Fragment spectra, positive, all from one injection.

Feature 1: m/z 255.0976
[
81.0337 / 13 C5H5O+
84.0446 / 36 C4H6NO+
109.0286 / 52 C6H5O2+
126.0551 / 19 C6H8NO2+
129.0659 / 7 C5H9N2O2+
130.0500 / 100 C5H8NO3+
147.0765 / 5 C5H11N2O3+
148.1122 / 7
175.1232 / 9
238.0710 / 5 C11H12NO5+
]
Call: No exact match. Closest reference: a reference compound, CC=CC=CC(=O)NC(CCC(N)=O)C(=O)O ([M+H]+ 241.1183), shifted by +13.9793 (+O -H2). So [M+H]+ of C11H14N2O5. Reads as CH2 oxidized to a carbonyl. The scaffold is a hypothesis. Retention 0.8 min.

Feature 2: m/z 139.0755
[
55.0548 / 16 C4H7+
56.9654 / 84
69.0703 / 17 C5H9+
79.0182 / 16 C5H3O+
79.0545 / 35 C6H7+
83.0494 / 34 C5H7O+
91.0543 / 19 C7H7+
93.0700 / 100 C7H9+
95.0492 / 64 C6H7O+
97.0649 / 56 C6H9O+
111.0442 / 18 C6H7O2+
111.0806 / 17 C7H11O+
116.9658 / 14
120.0446 / 24
121.0286 / 24
121.0650 / 30 C8H9O+
121.0762 / 16
139.0756 / 40 C8H11O2+ precursor
]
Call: Ion formula C8H11O2+; adduct and structure open. Estimated probability 0.99. Retention 0.8 min.

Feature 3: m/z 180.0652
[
105.0336 / 100 C7H5O+
106.0369 / 4
124.0395 / 6 C6H6NO2+
135.0553 / 15
]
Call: Ion formula C9H10NO3+; adduct and structure open. Class: Benzene and substituted derivatives. Estimated probability 1.00. Retention 0.8 min.

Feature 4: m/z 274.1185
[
60.0813 / 5
71.0495 / 19
85.0286 / 16
91.0543 / 8 C7H7+
95.0604 / 3 C5H7N2+
110.0714 / 100 C5H8N3+
113.0598 / 12
130.0499 / 3
131.0703 / 5
156.0770 / 51 C6H10N3O2+
215.0917 / 6
228.1133 / 20 C13H14N3O+
256.1079 / 4 C14H14N3O2+
274.1188 / 22 C14H16N3O3+ precursor
]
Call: [M+H]+ of C14H15N3O3; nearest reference c1ccccc1CC(=O)NC(Cc1cnc[nH]1)C(=O)O, or a close isomer. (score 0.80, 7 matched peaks). Retention 0.8 min.

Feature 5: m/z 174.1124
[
81.0701 / 6 C6H9+
85.0286 / 5 C4H5O2+
86.0602 / 5 C4H8NO+
100.0758 / 100 C5H10NO+
109.0650 / 9 C7H9O+
111.0442 / 4
127.0755 / 5 C7H11O2+
137.0599 / 11
150.0076 / 6
156.0115 / 6
]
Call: C8H16NO3+; most likely C8H15NO3 as [M+H]+. No structure assigned. Estimated probability 0.98. Retention 0.8 min.

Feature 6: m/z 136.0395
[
56.9654 / 2
79.0182 / 2 C5H3O+
79.0545 / 14
80.0498 / 29 C5H6N+
81.0701 / 6
88.0233 / 2
91.0544 / 21
93.0701 / 3
95.0492 / 6
107.0493 / 10
107.0857 / 3
108.0445 / 48 C6H6NO+
109.0649 / 9
119.0492 / 2
123.0315 / 3
124.0397 / 2
126.0551 / 8
136.0395 / 100 C7H6NO2+ precursor
]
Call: Ion formula C7H6NO2+; adduct and structure open. Estimated probability 0.98. Retention 0.8 min.

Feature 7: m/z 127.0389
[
56.9653 / 4
57.0340 / 2 C3H5O+
67.0547 / 3
69.0703 / 2
71.0495 / 7 C4H7O+
79.0182 / 2 C5H3O+
79.0545 / 2
81.0338 / 9 C5H5O+
81.0701 / 18
84.9599 / 4
85.0286 / 2 C4H5O2+
85.0650 / 9
88.0234 / 2
98.0602 / 4
99.0442 / 22 C5H7O2+
109.0286 / 4 C6H5O2+
109.0650 / 4
127.0391 / 100 C6H7O3+ precursor
]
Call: Ion formula C6H7O3+; adduct and structure open. Estimated probability 1.00. Retention 0.9 min.

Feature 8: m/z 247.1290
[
70.0292 / 34 C3H4NO+
74.0240 / 17 C2H4NO2+
86.0966 / 100 C5H12N+
88.0394 / 7 C3H6NO2+
132.1021 / 42 C6H14NO2+
155.1181 / 11 C8H15N2O+
183.1132 / 3
184.0970 / 3
201.1235 / 70 C9H17N2O3+
202.1268 / 3
247.1291 / 19 C10H19N2O5+ precursor
]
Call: C10H19N2O5+; most likely C10H18N2O5 as [M+H]+. No structure assigned. Estimated probability 0.99. Retention 0.9 min.
Possible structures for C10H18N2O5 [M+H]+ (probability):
- beta-Aspartylleucine, CC(C)CC(NC(=O)CC(N)C(=O)O)C(=O)O 0.43
- Asp-Ile, CCC(C)C(NC(=O)C(N)CC(=O)O)C(=O)O 0.03
- something else 0.54

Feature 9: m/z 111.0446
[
55.0184 / 12 C3H3O+
55.0548 / 100 C4H7+
56.9654 / 22
65.0391 / 9 C5H5+
67.0547 / 6 C5H7+
69.0339 / 13 C4H5O+
79.0182 / 32 C5H3O+
83.0494 / 85 C5H7O+
87.0042 / 17
88.0233 / 25
111.0442 / 56 C6H7O2+ precursor
]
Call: Ion formula C6H7O2+; adduct and structure open. Estimated probability 0.92. Retention 0.9 min.

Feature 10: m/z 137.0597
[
55.0184 / 5 C3H3O+
56.9654 / 8
67.0547 / 14 C5H7+
79.0546 / 14 C6H7+
81.0339 / 5 C5H5O+
81.0702 / 41 C6H9+
91.0544 / 53 C7H7+
92.0576 / 6
93.0701 / 11 C7H9+
95.0493 / 8 C6H7O+
95.0857 / 9
109.0650 / 46 C7H9O+
109.1012 / 4
110.0602 / 4
119.0492 / 10 C8H7O+
120.0447 / 11
122.0363 / 14 C7H6O2+•
137.0600 / 100 C8H9O2+ precursor
]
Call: Ion formula C8H9O2+; adduct and structure open. Estimated probability 1.00. Retention 0.9 min.

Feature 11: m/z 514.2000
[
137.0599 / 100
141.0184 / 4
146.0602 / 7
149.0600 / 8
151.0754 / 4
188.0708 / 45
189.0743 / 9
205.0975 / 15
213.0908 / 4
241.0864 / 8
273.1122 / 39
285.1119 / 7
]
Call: Unassigned. Retention 0.9 min.

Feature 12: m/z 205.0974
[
118.0651 / 8 C8H8N+
132.0809 / 4 C9H10N+
144.0810 / 13 C10H10N+
146.0602 / 77 C9H8NO+
159.0919 / 8 C10H11N2+
170.0602 / 4 C11H8NO+
188.0707 / 100 C11H10NO2+
189.0742 / 5
]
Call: [M+H]+, C11H12N2O2, NC(Cc1c[nH]c2ccccc12)C(=O)O, Tryptophan [level 2] Could also be O=C(O)CNCc1c[nH]c2ccccc12. Belongs to Indoles and derivatives. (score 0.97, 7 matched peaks) Co-elutes with scan 11, which gives this ion as a fragment: possibly formed in the source. Retention 0.9 min.

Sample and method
Sample origin: Homo sapiens
Mass spectrometer: Q Exactive
Material: urine
Method: C18 positive ESI, Q Exactive
Clinical group: healthy
Extract: methanol
Title: Amerindians UrbanizationGradient
Repository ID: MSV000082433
